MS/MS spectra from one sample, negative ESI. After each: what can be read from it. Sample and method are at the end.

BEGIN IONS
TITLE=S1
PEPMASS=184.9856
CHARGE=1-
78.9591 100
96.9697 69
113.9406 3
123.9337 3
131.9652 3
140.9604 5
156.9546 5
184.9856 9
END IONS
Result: Peaks explained: 156.9546 CH2O7P-, 96.9697 H2O4P-, 78.9591 O3P-. C3H6O7P-; most likely C3H7O7P as [M-H]-. No structure assigned. (p = 0.99). Elutes at 11.9 min. CE 57.
Chance of each structure for C3H7O7P [M-H]-: 3-phosphoglyceric acid, O=C(O)C(O)COP(=O)(O)O (0.30); 2-phosphoglyceric acid, O=C(O)C(CO)OP(=O)(O)O (0.25); phosphono 2,3-dihydroxypropanoate, O=C(OP(=O)(O)O)C(O)CO (0.07); other (0.38)

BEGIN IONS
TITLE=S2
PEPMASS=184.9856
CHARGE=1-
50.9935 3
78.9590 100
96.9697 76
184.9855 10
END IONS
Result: C3H6O7P-; most likely C3H7O7P as [M-H]-. No structure assigned. (p = 0.97). Elutes at 11.6 min. CE 57.
Chance of each structure for C3H7O7P [M-H]-: 3-phosphoglyceric acid, O=C(O)C(O)COP(=O)(O)O (0.38); 2-phosphoglyceric acid, O=C(O)C(CO)OP(=O)(O)O (0.21); phosphono 2,3-dihydroxypropanoate, O=C(OP(=O)(O)O)C(O)CO (0.06); other (0.35)

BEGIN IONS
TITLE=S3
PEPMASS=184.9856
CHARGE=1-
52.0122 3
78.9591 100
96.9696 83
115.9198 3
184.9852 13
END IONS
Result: C3H6O7P-; most likely C3H7O7P as [M-H]-. No structure assigned. (p = 0.97). Elutes at 11.5 min. CE 57.
Chance of each structure for C3H7O7P [M-H]-: 3-phosphoglyceric acid, O=C(O)C(O)COP(=O)(O)O (0.14); 2-phosphoglyceric acid, O=C(O)C(CO)OP(=O)(O)O (0.10); other (0.76)

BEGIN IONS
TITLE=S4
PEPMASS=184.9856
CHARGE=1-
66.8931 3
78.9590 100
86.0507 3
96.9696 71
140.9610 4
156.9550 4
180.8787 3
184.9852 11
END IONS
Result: C3H6O7P-; most likely C3H7O7P as [M-H]-. No structure assigned. (p = 0.99). Elutes at 11.7 min. CE 57.
Chance of each structure for C3H7O7P [M-H]-: 3-phosphoglyceric acid, O=C(O)C(O)COP(=O)(O)O (0.30); 2-phosphoglyceric acid, O=C(O)C(CO)OP(=O)(O)O (0.25); phosphono 2,3-dihydroxypropanoate, O=C(OP(=O)(O)O)C(O)CO (0.07); other (0.38)

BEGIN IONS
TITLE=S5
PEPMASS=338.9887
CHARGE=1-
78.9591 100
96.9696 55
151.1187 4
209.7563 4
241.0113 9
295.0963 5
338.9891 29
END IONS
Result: Main product ions: 241.0113 C6H10O8P-, 96.9696 H2O4P-, 78.9591 O3P-. C6H13O12P2-; most likely C6H14O12P2 as [M-H]-. No structure assigned. Class: Organooxygen compounds. (p = 0.97). Elutes at 11.4 min. CE 57.
Chance of each structure for C6H14O12P2 [M-H]-: Fosfructose, O=P(O)(O)OCC1OC(O)(COP(=O)(O)O)C(O)C1O (0.30); 1,6-di-O-phosphono-fructose, O=C(COP(=O)(O)O)C(O)C(O)C(O)COP(=O)(O)O (0.14); Fructose 2,6-bisphosphate, O=P(O)(O)OCC1OC(CO)(OP(=O)(O)O)C(O)C1O (0.13); other (0.43)

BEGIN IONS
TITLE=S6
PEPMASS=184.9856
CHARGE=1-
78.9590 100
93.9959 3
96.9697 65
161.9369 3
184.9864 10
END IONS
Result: C3H6O7P-; most likely C3H7O7P as [M-H]-. No structure assigned. (p = 0.97). Elutes at 12.0 min. CE 57.
Chance of each structure for C3H7O7P [M-H]-: 3-phosphoglyceric acid, O=C(O)C(O)COP(=O)(O)O (0.21); 2-phosphoglyceric acid, O=C(O)C(CO)OP(=O)(O)O (0.12); other (0.67)

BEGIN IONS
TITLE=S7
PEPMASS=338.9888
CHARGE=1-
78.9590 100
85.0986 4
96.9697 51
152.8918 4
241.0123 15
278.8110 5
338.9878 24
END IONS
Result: C6H13O12P2-; most likely C6H14O12P2 as [M-H]-. No structure assigned. (p = 0.97). Elutes at 11.5 min. CE 57.
Chance of each structure for C6H14O12P2 [M-H]-: Fosfructose, O=P(O)(O)OCC1OC(O)(COP(=O)(O)O)C(O)C1O (0.30); 1,6-di-O-phosphono-fructose, O=C(COP(=O)(O)O)C(O)C(O)C(O)COP(=O)(O)O (0.14); Fructose 2,6-bisphosphate, O=P(O)(O)OCC1OC(CO)(OP(=O)(O)O)C(O)C1O (0.13); other (0.43)

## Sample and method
Organism: Homo sapiens; Rickettsia parkeri
Mass spectrometer: Thermo Q Exactive HF hybrid Orbitrap
This injection: treatment: Rickettsia parkeri infection; material: A549 cells; time: 4 days; strain: A549; genotype: Rickettsia parkeri & human
Study: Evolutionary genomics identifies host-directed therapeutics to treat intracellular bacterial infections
